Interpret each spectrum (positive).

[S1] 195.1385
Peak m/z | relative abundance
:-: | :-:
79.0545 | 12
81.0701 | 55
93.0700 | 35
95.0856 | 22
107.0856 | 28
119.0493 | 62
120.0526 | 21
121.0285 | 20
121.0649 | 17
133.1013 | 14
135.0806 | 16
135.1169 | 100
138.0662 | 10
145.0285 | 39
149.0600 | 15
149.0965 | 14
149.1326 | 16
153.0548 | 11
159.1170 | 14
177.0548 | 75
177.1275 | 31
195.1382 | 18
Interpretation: The ion is C12H19O2+. RT 144 s.
Peaks: 79.0545 C6H7+; 81.0701 C6H9+; 93.0700 C7H9+; 95.0856 C7H11+; 107.0856 C8H11+ (loss of C4H8O2); 121.0649 C8H9O+ (loss of C4H10O); 133.1013 C10H13+ (loss of C2H6O2); 135.0806 C9H11O+ (loss of C3H8O); 135.1169 C10H15+ (loss of C2H4O2); 149.0965 C10H13O+ (loss of C2H6O); 149.1326 C11H17+ (loss of CH2O2); 159.1170 C12H15+ (loss of 2 H2O); 177.1275 C12H17O+ (loss of H2O); 195.1382 C12H19O2+ (precursor)

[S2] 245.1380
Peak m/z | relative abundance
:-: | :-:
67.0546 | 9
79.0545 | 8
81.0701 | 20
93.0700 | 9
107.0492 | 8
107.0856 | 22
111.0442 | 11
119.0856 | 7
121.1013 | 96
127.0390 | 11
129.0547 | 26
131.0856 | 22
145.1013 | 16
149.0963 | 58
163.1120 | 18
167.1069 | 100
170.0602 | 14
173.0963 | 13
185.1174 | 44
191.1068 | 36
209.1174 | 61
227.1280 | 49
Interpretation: The ion is C12H21O5+. RT 172 s.
Peaks: 67.0546 C5H7+; 79.0545 C6H7+; 81.0701 C6H9+; 93.0700 C7H9+; 107.0492 C7H7O+; 107.0856 C8H11+; 111.0442 C6H7O2+; 119.0856 C9H11+; 121.1013 C9H13+; 127.0390 C6H7O3+; 129.0547 C6H9O3+; 131.0856 C10H11+; 145.1013 C11H13+; 149.0963 C10H13O+ (loss of C2H8O4); 163.1120 C11H15O+ (loss of CH6O4); 167.1069 C10H15O2+ (loss of C2H6O3); 173.0963 C12H13O+ (loss of H8O4); 185.1174 C10H17O3+ (loss of C2H4O2); 191.1068 C12H15O2+ (loss of 3 H2O); 209.1174 C12H17O3+ (loss of 2 H2O); 227.1280 C12H19O4+ (loss of H2O)

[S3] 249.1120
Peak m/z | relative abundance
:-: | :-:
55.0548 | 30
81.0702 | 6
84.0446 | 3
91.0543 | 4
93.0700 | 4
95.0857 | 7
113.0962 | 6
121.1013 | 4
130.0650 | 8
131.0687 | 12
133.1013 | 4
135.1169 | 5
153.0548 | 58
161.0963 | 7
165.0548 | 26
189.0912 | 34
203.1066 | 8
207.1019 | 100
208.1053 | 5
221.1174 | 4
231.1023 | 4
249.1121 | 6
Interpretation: The ion is C14H17O4+. RT 160 s.
Peaks: 55.0548 C4H7+; 81.0702 C6H9+; 93.0700 C7H9+; 95.0857 C7H11+; 113.0962 C7H13O+; 121.1013 C9H13+; 135.1169 C10H15+; 153.0548 C8H9O3+ (loss of C6H8O); 161.0963 C11H13O+ (loss of C3H4O3); 165.0548 C9H9O3+ (loss of C5H8O); 189.0912 C12H13O2+ (loss of C2H4O2); 203.1066 C13H15O2+ (loss of CH2O2); 207.1019 C12H15O3+ (loss of C2H2O); 249.1121 C14H17O4+ (precursor)

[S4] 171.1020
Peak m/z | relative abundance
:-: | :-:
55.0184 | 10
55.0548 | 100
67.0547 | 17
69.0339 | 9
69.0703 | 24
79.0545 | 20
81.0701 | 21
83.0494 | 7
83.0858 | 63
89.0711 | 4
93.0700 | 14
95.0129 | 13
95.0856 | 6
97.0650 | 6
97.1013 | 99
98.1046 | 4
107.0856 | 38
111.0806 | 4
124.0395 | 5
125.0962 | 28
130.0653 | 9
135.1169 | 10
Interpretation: The ion is C9H15O3+. Likely class: Lactones. RT 167 s.
Peaks: 55.0184 C3H3O+; 55.0548 C4H7+; 67.0547 C5H7+; 69.0339 C4H5O+; 69.0703 C5H9+; 79.0545 C6H7+ (loss of C3H8O3); 81.0701 C6H9+ (loss of C3H6O3); 83.0494 C5H7O+ (loss of C4H8O2); 83.0858 C6H11+ (loss of C3H4O3); 93.0700 C7H9+ (loss of C2H6O3); 95.0856 C7H11+ (loss of C2H4O3); 97.0650 C6H9O+ (loss of C3H6O2); 97.1013 C7H13+ (loss of C2H2O3); 107.0856 C8H11+ (loss of CH2O2 + H2O); 111.0806 C7H11O+ (loss of C2H4O2); 125.0962 C8H13O+ (loss of CH2O2)

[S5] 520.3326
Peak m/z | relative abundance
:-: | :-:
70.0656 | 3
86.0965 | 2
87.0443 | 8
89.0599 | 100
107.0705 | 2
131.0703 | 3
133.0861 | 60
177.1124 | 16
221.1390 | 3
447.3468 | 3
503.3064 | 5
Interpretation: [M+NH4]+ of undecaethylene glycol (C22H46O12); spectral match. OCCOCCOCCOCCOCCOCCOCCOCCOCCOCCOCCO. Belongs to Organic oxygen compounds > Organooxygen compounds. RT 138 s.
Peaks: 87.0443 C4H7O2+; 89.0599 C4H9O2+ from *CCOCCO; 131.0703 C6H11O3+; 133.0861 C6H13O3+ from *CCOCCOCCO; 177.1124 C8H17O4+ from *CCOCCOCCOCCO; 221.1390 C10H21O5+ from *CCOCCOCCOCCOCCO; 503.3064 C22H47O12+ (loss of NH3)

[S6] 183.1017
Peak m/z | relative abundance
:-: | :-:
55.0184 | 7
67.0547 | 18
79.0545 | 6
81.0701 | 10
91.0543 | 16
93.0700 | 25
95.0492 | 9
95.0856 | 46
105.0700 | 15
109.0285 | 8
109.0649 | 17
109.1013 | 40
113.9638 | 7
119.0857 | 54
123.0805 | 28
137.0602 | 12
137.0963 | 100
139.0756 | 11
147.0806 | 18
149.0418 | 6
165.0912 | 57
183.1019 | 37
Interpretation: The ion is C10H15O3+. RT 136 s.
Peaks: 55.0184 C3H3O+; 67.0547 C5H7+; 79.0545 C6H7+; 81.0701 C6H9+; 91.0543 C7H7+ (loss of C3H8O3); 93.0700 C7H9+ (loss of C3H6O3); 95.0492 C6H7O+ (loss of C4H8O2); 95.0856 C7H11+ (loss of C3H4O3); 105.0700 C8H9+ (loss of C2H6O3); 109.0285 C6H5O2+ (loss of C4H10O); 109.0649 C7H9O+ (loss of C3H6O2); 109.1013 C8H13+ (loss of C2H2O3); 119.0857 C9H11+ (loss of CH2O2 + H2O); 123.0805 C8H11O+ (loss of C2H4O2); 137.0602 C8H9O2+ (loss of C2H6O); 137.0963 C9H13O+ (loss of CH2O2); 139.0756 C8H11O2+ (loss of C2H4O); 147.0806 C10H11O+ (loss of 2 H2O); 165.0912 C10H13O2+ (loss of H2O); 183.1019 C10H15O3+ (precursor)

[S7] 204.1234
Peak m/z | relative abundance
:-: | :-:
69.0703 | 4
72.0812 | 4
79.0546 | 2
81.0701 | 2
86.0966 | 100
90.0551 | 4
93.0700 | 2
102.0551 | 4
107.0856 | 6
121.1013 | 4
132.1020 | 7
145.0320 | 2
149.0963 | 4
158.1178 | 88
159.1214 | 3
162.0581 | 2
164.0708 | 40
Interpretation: The ion is C9H18NO4+. Likely class: Carboxylic acids and derivatives. RT 130 s.
Peaks: 86.0966 C5H12N+; 90.0551 C3H8NO2+; 102.0551 C4H8NO2+; 107.0856 C8H11+ (loss of CH7NO4); 132.1020 C6H14NO2+ (loss of C3H4O2); 158.1178 C8H16NO2+ (loss of CH2O2)

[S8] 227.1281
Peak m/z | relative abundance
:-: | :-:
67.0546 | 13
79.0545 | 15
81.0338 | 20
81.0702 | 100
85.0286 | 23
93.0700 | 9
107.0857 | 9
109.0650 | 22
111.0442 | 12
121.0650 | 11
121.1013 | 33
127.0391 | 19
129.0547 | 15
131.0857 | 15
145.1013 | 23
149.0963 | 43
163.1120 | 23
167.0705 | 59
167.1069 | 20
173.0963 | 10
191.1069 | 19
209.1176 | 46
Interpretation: The ion is C12H19O4+. Possibly formed in the source. May be an in-source fragment of S2. RT 172 s.
Peaks: 67.0546 C5H7+; 79.0545 C6H7+; 81.0338 C5H5O+; 81.0702 C6H9+; 85.0286 C4H5O2+; 93.0700 C7H9+; 107.0857 C8H11+; 109.0650 C7H9O+; 111.0442 C6H7O2+; 121.0650 C8H9O+; 121.1013 C9H13+; 127.0391 C6H7O3+; 129.0547 C6H9O3+ (loss of C6H10O); 131.0857 C10H11+ (loss of C2H8O4); 145.1013 C11H13+ (loss of CH6O4); 149.0963 C10H13O+ (loss of C2H6O3); 163.1120 C11H15O+ (loss of CH2O2 + H2O); 167.0705 C9H11O3+ (loss of C3H8O); 167.1069 C10H15O2+ (loss of C2H4O2); 173.0963 C12H13O+ (loss of 3 H2O); 191.1069 C12H15O2+ (loss of 2 H2O); 209.1176 C12H17O3+ (loss of H2O)

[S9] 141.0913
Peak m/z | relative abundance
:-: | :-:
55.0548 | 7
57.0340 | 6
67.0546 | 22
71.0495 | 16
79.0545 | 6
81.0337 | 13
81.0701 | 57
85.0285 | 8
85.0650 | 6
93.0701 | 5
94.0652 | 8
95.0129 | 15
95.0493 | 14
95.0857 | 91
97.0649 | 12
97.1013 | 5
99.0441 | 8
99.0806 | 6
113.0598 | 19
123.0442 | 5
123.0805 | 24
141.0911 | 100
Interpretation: Likely formula C8H12O2 ([M+H]+, ion C8H13O2+). RT 114 s.
Peaks: 55.0548 C4H7+ (loss of C4H6O2); 57.0340 C3H5O+ (loss of C5H8O); 67.0546 C5H7+ (loss of C3H6O2); 71.0495 C4H7O+ (loss of C4H6O); 79.0545 C6H7+ (loss of C2H6O2); 81.0337 C5H5O+ (loss of C3H8O); 81.0701 C6H9+ (loss of C2H4O2); 85.0285 C4H5O2+ (loss of C4H8); 85.0650 C5H9O+ (loss of C3H4O); 93.0701 C7H9+ (loss of CH4O2); 95.0493 C6H7O+ (loss of C2H6O); 95.0857 C7H11+ (loss of CH2O2); 97.0649 C6H9O+ (loss of C2H4O); 97.1013 C7H13+ (loss of CO2); 99.0441 C5H7O2+ (loss of C3H6); 99.0806 C6H11O+ (loss of C2H2O); 113.0598 C6H9O2+ (loss of C2H4); 123.0805 C8H11O+ (loss of H2O); 141.0911 C8H13O2+ (precursor)

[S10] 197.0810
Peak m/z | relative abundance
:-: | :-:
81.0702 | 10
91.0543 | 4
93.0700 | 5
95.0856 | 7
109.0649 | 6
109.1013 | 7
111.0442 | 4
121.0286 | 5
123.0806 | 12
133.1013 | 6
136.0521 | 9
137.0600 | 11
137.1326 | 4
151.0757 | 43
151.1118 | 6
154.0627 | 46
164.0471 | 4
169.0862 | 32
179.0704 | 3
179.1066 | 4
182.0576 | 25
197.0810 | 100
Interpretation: Likely formula C10H12O4 ([M+H]+, ion C10H13O4+). RT 165 s.
Candidates for C10H12O4 [M+H]+, with the chance of each: 2,6-dimethoxy-3,5-dimethylcyclohexa-2,5-diene-1,4-dione, COC1=C(C)C(=O)C(C)=C(OC)C1=O, p=0.07; Aurantiogliocladin, COC1=C(OC)C(=O)C(C)=C(C)C1=O, p=0.05; 4,5-dimethoxy-3,6-dimethylcyclohexa-3,5-diene-1,2-dione, COC1=C(C)C(=O)C(=O)C(C)=C1OC, p=0.04; other, p=0.84
Peaks: 81.0702 C6H9+; 91.0543 C7H7+; 93.0700 C7H9+; 95.0856 C7H11+; 109.0649 C7H9O+ (loss of C3H4O3); 109.1013 C8H13+ (loss of C2O4); 111.0442 C6H7O2+ (loss of C4H6O2); 121.0286 C7H5O2+ (loss of C3H8O2); 123.0806 C8H11O+ (loss of C2H2O3); 136.0521 C8H8O2+•; 137.0600 C8H9O2+ (loss of C2H4O2); 151.0757 C9H11O2+ (loss of CH2O2); 154.0627 C8H10O3+•; 169.0862 C9H13O3+ (loss of CO); 179.0704 C10H11O3+ (loss of H2O); 182.0576 C9H10O4+•; 197.0810 C10H13O4+ (precursor)

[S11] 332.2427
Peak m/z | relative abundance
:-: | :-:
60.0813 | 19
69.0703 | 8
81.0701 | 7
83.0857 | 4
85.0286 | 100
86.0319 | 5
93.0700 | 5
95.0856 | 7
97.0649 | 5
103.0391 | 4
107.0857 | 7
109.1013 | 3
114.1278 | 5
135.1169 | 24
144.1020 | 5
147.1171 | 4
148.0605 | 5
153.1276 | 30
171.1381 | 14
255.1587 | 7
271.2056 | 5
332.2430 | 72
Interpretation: acylcarnitine; CAR 10:0;O; C17H33NO5; [M+H]+. Only the carbons, unsaturation and extra oxygens of the chain are known. RT 176 s.
Peaks: 60.0813 C3H10N+; 69.0703 C5H9+; 81.0701 C6H9+; 85.0286 C4H5O2+; 93.0700 C7H9+; 95.0856 C7H11+; 97.0649 C6H9O+; 103.0391 C4H7O3+; 107.0857 C8H11+; 114.1278 C7H16N+; 135.1169 C10H15+; 144.1020 C7H14NO2+; 148.0605 C5H10NO4+; 153.1276 C10H17O+; 171.1381 C10H19O2+; 255.1587 C14H23O4+ (loss of C3H11NO); 332.2430 C17H34NO5+ (precursor)

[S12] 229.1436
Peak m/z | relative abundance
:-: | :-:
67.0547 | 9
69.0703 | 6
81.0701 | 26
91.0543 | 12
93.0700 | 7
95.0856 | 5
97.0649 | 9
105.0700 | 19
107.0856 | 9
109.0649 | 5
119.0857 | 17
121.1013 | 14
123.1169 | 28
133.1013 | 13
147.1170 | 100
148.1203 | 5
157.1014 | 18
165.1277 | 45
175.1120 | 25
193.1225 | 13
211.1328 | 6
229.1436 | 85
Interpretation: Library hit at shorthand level: FA 12:2;O2 | C12H20O4 | [M+H]+. Class: fatty acid. RT 169 s.
Peaks: 67.0547 C5H7+; 69.0703 C5H9+; 81.0701 C6H9+; 91.0543 C7H7+; 93.0700 C7H9+; 95.0856 C7H11+; 97.0649 C6H9O+; 105.0700 C8H9+; 107.0856 C8H11+; 109.0649 C7H9O+; 119.0857 C9H11+; 121.1013 C9H13+; 123.1169 C9H15+; 133.1013 C10H13+ (loss of C2H8O4); 147.1170 C11H15+ (loss of CH6O4); 157.1014 C12H13+ (loss of H8O4); 165.1277 C11H17O+ (loss of CH2O2 + H2O); 175.1120 C12H15O+ (loss of 3 H2O); 193.1225 C12H17O2+ (loss of 2 H2O); 229.1436 C12H21O4+ (precursor)

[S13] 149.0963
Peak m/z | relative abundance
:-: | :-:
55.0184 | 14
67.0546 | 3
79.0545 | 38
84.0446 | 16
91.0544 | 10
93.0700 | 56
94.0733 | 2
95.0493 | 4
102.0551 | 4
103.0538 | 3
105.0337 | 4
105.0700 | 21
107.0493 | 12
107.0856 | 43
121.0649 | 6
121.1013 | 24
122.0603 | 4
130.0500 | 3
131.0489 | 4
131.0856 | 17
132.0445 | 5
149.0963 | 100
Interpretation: The ion is C10H13O+. RT 126 s.
Peaks: 55.0184 C3H3O+ (loss of C7H10); 67.0546 C5H7+ (loss of C5H6O); 79.0545 C6H7+ (loss of C4H6O); 91.0544 C7H7+ (loss of C3H6O); 93.0700 C7H9+ (loss of C3H4O); 95.0493 C6H7O+ (loss of C4H6); 103.0538 C8H7+ (loss of C2H6O); 105.0337 C7H5O+ (loss of C3H8); 105.0700 C8H9+ (loss of C2H4O); 107.0493 C7H7O+ (loss of C3H6); 107.0856 C8H11+ (loss of C2H2O); 121.0649 C8H9O+ (loss of C2H4); 121.1013 C9H13+ (loss of CO); 131.0856 C10H11+ (loss of H2O); 149.0963 C10H13O+ (precursor)

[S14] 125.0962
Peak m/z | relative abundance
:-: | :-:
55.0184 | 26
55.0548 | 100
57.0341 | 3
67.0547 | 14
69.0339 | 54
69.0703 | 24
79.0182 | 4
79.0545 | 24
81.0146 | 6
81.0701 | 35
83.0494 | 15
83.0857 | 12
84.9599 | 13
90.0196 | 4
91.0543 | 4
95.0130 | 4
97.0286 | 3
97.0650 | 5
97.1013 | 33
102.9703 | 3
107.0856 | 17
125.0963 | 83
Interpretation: The ion is C8H13O+. RT 178 s.
Peaks: 55.0184 C3H3O+ (loss of C5H10); 55.0548 C4H7+ (loss of C4H6O); 67.0547 C5H7+ (loss of C3H6O); 69.0339 C4H5O+ (loss of C4H8); 69.0703 C5H9+ (loss of C3H4O); 79.0545 C6H7+ (loss of C2H6O); 81.0701 C6H9+ (loss of C2H4O); 83.0494 C5H7O+ (loss of C3H6); 83.0857 C6H11+ (loss of C2H2O); 97.0650 C6H9O+ (loss of C2H4); 97.1013 C7H13+ (loss of CO); 107.0856 C8H11+ (loss of H2O); 125.0963 C8H13O+ (precursor)

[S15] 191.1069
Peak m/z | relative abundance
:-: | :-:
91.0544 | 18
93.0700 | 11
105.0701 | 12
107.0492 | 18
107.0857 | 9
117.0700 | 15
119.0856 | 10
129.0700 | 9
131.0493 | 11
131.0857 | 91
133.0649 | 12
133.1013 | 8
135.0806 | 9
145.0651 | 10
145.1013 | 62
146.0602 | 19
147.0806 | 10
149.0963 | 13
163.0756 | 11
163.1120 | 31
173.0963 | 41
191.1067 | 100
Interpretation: The ion is C12H15O2+. Possibly formed in the source. RT 141 s.
Peaks: 91.0544 C7H7+; 93.0700 C7H9+ (loss of C5H6O2); 105.0701 C8H9+ (loss of C4H6O2); 107.0492 C7H7O+ (loss of C5H8O); 107.0857 C8H11+ (loss of C4H4O2); 117.0700 C9H9+ (loss of C3H6O2); 119.0856 C9H11+ (loss of C3H4O2); 129.0700 C10H9+ (loss of C2H6O2); 131.0493 C9H7O+ (loss of C3H8O); 131.0857 C10H11+ (loss of C2H4O2); 133.0649 C9H9O+ (loss of C3H6O); 133.1013 C10H13+ (loss of C2H2O2); 135.0806 C9H11O+ (loss of C3H4O); 145.0651 C10H9O+ (loss of C2H6O); 145.1013 C11H13+ (loss of CH2O2); 147.0806 C10H11O+ (loss of C2H4O); 149.0963 C10H13O+ (loss of C2H2O); 163.0756 C10H11O2+ (loss of C2H4); 163.1120 C11H15O+ (loss of CO); 173.0963 C12H13O+ (loss of H2O); 191.1067 C12H15O2+ (precursor)

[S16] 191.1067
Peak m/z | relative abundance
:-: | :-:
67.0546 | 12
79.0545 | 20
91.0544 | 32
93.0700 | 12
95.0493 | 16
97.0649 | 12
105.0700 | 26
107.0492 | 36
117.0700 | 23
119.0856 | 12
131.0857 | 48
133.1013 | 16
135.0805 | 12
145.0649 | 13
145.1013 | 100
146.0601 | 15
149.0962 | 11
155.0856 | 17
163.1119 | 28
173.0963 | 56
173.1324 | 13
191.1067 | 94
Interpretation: The ion is C12H15O2+. RT 173 s.
Peaks: 67.0546 C5H7+; 79.0545 C6H7+; 91.0544 C7H7+; 93.0700 C7H9+ (loss of C5H6O2); 95.0493 C6H7O+ (loss of C6H8O); 97.0649 C6H9O+ (loss of C6H6O); 105.0700 C8H9+ (loss of C4H6O2); 107.0492 C7H7O+ (loss of C5H8O); 117.0700 C9H9+ (loss of C3H6O2); 119.0856 C9H11+ (loss of C3H4O2); 131.0857 C10H11+ (loss of C2H4O2); 133.1013 C10H13+ (loss of C2H2O2); 135.0805 C9H11O+ (loss of C3H4O); 145.0649 C10H9O+ (loss of C2H6O); 145.1013 C11H13+ (loss of CH2O2); 149.0962 C10H13O+ (loss of C2H2O); 155.0856 C12H11+ (loss of 2 H2O); 163.1119 C11H15O+ (loss of CO); 173.0963 C12H13O+ (loss of H2O); 191.1067 C12H15O2+ (precursor)

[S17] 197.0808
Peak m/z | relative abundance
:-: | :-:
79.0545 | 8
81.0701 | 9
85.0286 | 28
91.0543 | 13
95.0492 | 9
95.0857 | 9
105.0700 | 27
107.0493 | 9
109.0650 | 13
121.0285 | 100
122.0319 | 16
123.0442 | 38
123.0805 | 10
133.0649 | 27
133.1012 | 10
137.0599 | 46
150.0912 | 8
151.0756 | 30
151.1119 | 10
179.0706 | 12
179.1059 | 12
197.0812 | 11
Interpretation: The ion is C10H13O4+. RT 134 s.
Peaks: 79.0545 C6H7+; 81.0701 C6H9+; 85.0286 C4H5O2+; 91.0543 C7H7+; 95.0492 C6H7O+; 95.0857 C7H11+; 105.0700 C8H9+ (loss of C2H4O4); 107.0493 C7H7O+ (loss of C3H6O3); 109.0650 C7H9O+ (loss of C3H4O3); 121.0285 C7H5O2+ (loss of C3H8O2); 123.0442 C7H7O2+ (loss of C3H6O2); 123.0805 C8H11O+ (loss of C2H2O3); 133.0649 C9H9O+ (loss of CH2O2 + H2O); 137.0599 C8H9O2+ (loss of C2H4O2); 151.0756 C9H11O2+ (loss of CH2O2); 179.0706 C10H11O3+ (loss of H2O); 197.0812 C10H13O4+ (precursor)

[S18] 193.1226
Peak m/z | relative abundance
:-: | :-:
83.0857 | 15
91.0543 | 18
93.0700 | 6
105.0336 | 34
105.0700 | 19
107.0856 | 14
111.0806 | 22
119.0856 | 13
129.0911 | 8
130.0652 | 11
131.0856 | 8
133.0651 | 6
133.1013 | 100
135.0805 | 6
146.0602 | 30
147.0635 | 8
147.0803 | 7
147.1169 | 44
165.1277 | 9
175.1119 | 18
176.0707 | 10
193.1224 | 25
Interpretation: The ion is C12H17O2+. RT 129 s.
Peaks: 83.0857 C6H11+; 91.0543 C7H7+; 93.0700 C7H9+; 105.0336 C7H5O+ (loss of C5H12O); 105.0700 C8H9+ (loss of C4H8O2); 107.0856 C8H11+ (loss of C4H6O2); 111.0806 C7H11O+ (loss of C5H6O); 119.0856 C9H11+ (loss of C3H6O2); 129.0911 C7H13O2+ (loss of C5H4); 131.0856 C10H11+ (loss of C2H6O2); 133.0651 C9H9O+ (loss of C3H8O); 133.1013 C10H13+ (loss of C2H4O2); 135.0805 C9H11O+ (loss of C3H6O); 147.0803 C10H11O+ (loss of C2H6O); 147.1169 C11H15+ (loss of CH2O2); 165.1277 C11H17O+ (loss of CO); 175.1119 C12H15O+ (loss of H2O); 193.1224 C12H17O2+ (precursor)

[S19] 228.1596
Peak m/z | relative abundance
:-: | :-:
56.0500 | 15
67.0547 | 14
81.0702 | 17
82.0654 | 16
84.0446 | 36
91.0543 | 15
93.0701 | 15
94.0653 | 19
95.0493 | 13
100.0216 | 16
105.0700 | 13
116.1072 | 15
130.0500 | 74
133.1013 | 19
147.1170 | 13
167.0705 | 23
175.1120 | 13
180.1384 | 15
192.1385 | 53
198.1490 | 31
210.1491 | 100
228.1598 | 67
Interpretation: The ion is C12H22NO3+. RT 119 s.
Peaks: 56.0500 C3H6N+; 67.0547 C5H7+; 81.0702 C6H9+; 82.0654 C5H8N+; 84.0446 C4H6NO+; 91.0543 C7H7+; 93.0701 C7H9+; 94.0653 C6H8N+; 95.0493 C6H7O+; 105.0700 C8H9+; 116.1072 C6H14NO+; 130.0500 C5H8NO3+ (loss of C7H14); 133.1013 C10H13+ (loss of C2H9NO3); 147.1170 C11H15+ (loss of CH7NO3); 175.1120 C12H15O+ (loss of 2 H2O + NH3); 180.1384 C11H18NO+ (loss of CH4O2); 192.1385 C12H18NO+ (loss of 2 H2O); 198.1490 C11H20NO2+ (loss of CH2O); 210.1491 C12H20NO2+ (loss of H2O); 228.1598 C12H22NO3+ (precursor)

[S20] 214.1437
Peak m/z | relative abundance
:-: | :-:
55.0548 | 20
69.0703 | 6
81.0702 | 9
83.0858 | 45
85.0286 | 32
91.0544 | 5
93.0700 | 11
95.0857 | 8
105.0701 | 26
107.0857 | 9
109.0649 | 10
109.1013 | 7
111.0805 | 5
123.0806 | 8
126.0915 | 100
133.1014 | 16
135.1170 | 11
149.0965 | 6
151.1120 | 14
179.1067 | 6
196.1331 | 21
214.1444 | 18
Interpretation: The ion is C11H20NO3+. RT 139 s.
Peaks: 55.0548 C4H7+; 69.0703 C5H9+; 81.0702 C6H9+; 83.0858 C6H11+; 85.0286 C4H5O2+; 91.0544 C7H7+; 93.0700 C7H9+; 95.0857 C7H11+; 105.0701 C8H9+; 107.0857 C8H11+; 109.0649 C7H9O+; 109.1013 C8H13+; 111.0805 C7H11O+; 123.0806 C8H11O+ (loss of C3H9NO2); 126.0915 C7H12NO+ (loss of C4H8O2); 133.1014 C10H13+ (loss of CH7NO3); 135.1170 C10H15+ (loss of CH5NO3); 149.0965 C10H13O+ (loss of CH7NO2); 151.1120 C10H15O+ (loss of CH5NO2); 179.1067 C11H15O2+ (loss of H2O + NH3); 196.1331 C11H18NO2+ (loss of H2O); 214.1444 C11H20NO3+ (precursor)

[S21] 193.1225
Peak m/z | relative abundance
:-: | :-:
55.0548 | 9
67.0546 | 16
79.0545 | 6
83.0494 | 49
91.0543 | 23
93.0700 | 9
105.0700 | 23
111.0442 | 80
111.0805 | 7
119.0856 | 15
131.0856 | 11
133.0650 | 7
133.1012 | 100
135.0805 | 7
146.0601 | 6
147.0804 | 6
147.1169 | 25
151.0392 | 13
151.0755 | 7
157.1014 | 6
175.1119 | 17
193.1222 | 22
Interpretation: The ion is C12H17O2+. Possibly formed in the source. RT 155 s.
Peaks: 55.0548 C4H7+; 67.0546 C5H7+; 79.0545 C6H7+; 83.0494 C5H7O+; 91.0543 C7H7+; 93.0700 C7H9+; 105.0700 C8H9+ (loss of C4H8O2); 111.0442 C6H7O2+ (loss of C6H10); 111.0805 C7H11O+ (loss of C5H6O); 119.0856 C9H11+ (loss of C3H6O2); 131.0856 C10H11+ (loss of C2H6O2); 133.0650 C9H9O+ (loss of C3H8O); 133.1012 C10H13+ (loss of C2H4O2); 135.0805 C9H11O+ (loss of C3H6O); 147.0804 C10H11O+ (loss of C2H6O); 147.1169 C11H15+ (loss of CH2O2); 151.0755 C9H11O2+ (loss of C3H6); 157.1014 C12H13+ (loss of 2 H2O); 175.1119 C12H15O+ (loss of H2O); 193.1222 C12H17O2+ (precursor)

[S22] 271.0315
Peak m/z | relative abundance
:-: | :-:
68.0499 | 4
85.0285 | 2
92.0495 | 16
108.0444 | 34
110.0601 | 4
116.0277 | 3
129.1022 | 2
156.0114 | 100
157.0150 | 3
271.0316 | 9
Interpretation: [M+H]+ of sulfamethizole (C9H10N4O2S2); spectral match. c1cc(N)ccc1S(=O)(=O)Nc1nnc(C)s1. Class: Benzene and substituted derivatives. RT 124 s.
Peaks: 92.0495 C6H6N+ from *c1ccc(N)cc1; 108.0444 C6H6NO+; 110.0601 C6H8NO+; 116.0277 C3H6N3S+; 156.0114 C6H6NO2S+ from *S(=O)(=O)c1ccc(N)cc1; 271.0316 C9H11N4O2S2+ (precursor)

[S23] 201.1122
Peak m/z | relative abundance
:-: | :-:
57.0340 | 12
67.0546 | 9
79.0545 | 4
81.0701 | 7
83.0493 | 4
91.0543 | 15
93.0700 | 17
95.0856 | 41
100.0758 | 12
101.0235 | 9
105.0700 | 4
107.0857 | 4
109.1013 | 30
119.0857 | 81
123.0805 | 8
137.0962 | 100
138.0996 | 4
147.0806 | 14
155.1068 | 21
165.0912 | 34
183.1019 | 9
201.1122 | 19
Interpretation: The ion is C10H17O4+. RT 137 s.
Peaks: 57.0340 C3H5O+; 67.0546 C5H7+; 81.0701 C6H9+; 91.0543 C7H7+; 93.0700 C7H9+; 95.0856 C7H11+; 101.0235 C4H5O3+; 107.0857 C8H11+ (loss of C2H6O4); 109.1013 C8H13+ (loss of C2H4O4); 119.0857 C9H11+ (loss of CH6O4); 123.0805 C8H11O+ (loss of C2H6O3); 137.0962 C9H13O+ (loss of CH2O2 + H2O); 147.0806 C10H11O+ (loss of 3 H2O); 155.1068 C9H15O2+ (loss of CH2O2); 165.0912 C10H13O2+ (loss of 2 H2O); 183.1019 C10H15O3+ (loss of H2O); 201.1122 C10H17O4+ (precursor)

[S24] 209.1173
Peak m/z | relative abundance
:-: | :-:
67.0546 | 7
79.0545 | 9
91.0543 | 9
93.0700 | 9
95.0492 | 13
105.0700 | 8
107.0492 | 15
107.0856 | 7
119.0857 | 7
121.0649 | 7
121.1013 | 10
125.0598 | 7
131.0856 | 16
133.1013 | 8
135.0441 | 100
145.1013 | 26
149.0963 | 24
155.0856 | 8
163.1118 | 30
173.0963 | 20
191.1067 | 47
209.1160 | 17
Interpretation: The ion is C12H17O3+. Possibly formed in the source. RT 151 s.
Peaks: 67.0546 C5H7+; 79.0545 C6H7+; 91.0543 C7H7+; 93.0700 C7H9+; 95.0492 C6H7O+; 105.0700 C8H9+; 107.0492 C7H7O+; 107.0856 C8H11+; 119.0857 C9H11+ (loss of C3H6O3); 121.0649 C8H9O+ (loss of C4H8O2); 121.1013 C9H13+ (loss of C3H4O3); 125.0598 C7H9O2+ (loss of C5H8O); 131.0856 C10H11+ (loss of C2H6O3); 133.1013 C10H13+ (loss of C2H4O3); 135.0441 C8H7O2+ (loss of C4H10O); 145.1013 C11H13+ (loss of CH2O2 + H2O); 149.0963 C10H13O+ (loss of C2H4O2); 155.0856 C12H11+ (loss of 3 H2O); 163.1118 C11H15O+ (loss of CH2O2); 173.0963 C12H13O+ (loss of 2 H2O); 191.1067 C12H15O2+ (loss of H2O); 209.1160 C12H17O3+ (precursor)

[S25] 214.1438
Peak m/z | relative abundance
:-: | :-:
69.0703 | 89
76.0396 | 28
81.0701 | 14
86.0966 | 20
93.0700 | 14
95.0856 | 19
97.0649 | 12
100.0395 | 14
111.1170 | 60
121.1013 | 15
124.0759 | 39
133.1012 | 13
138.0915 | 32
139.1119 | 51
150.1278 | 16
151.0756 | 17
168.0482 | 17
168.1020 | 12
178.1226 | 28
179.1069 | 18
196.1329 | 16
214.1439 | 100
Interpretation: The ion is C11H20NO3+. Likely class: Carboxylic acids and derivatives. RT 117 s.
Peaks: 69.0703 C5H9+; 76.0396 C2H6NO2+; 81.0701 C6H9+; 86.0966 C5H12N+; 93.0700 C7H9+; 95.0856 C7H11+; 97.0649 C6H9O+; 100.0395 C4H6NO2+; 111.1170 C8H15+; 121.1013 C9H13+ (loss of C2H7NO3); 124.0759 C7H10NO+ (loss of C4H10O2); 133.1012 C10H13+ (loss of CH7NO3); 138.0915 C8H12NO+ (loss of C3H8O2); 139.1119 C9H15O+ (loss of C2H5NO2); 150.1278 C10H16N+ (loss of CH2O2 + H2O); 151.0756 C9H11O2+ (loss of C2H9NO); 168.1020 C9H14NO2+ (loss of C2H6O); 178.1226 C11H16NO+ (loss of 2 H2O); 179.1069 C11H15O2+ (loss of H2O + NH3); 196.1329 C11H18NO2+ (loss of H2O); 214.1439 C11H20NO3+ (precursor)

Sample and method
Organism: Homo sapiens
Instrument: Q Exactive
Study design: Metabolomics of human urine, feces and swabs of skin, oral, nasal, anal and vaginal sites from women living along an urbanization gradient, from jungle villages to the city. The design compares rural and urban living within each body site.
Run details: extract: methanol; method: C18 positive ESI, Q Exactive; clinical group: healthy; material: urine
Dataset: Amerindians UrbanizationGradient
Tags: feces, urine, skin, urban
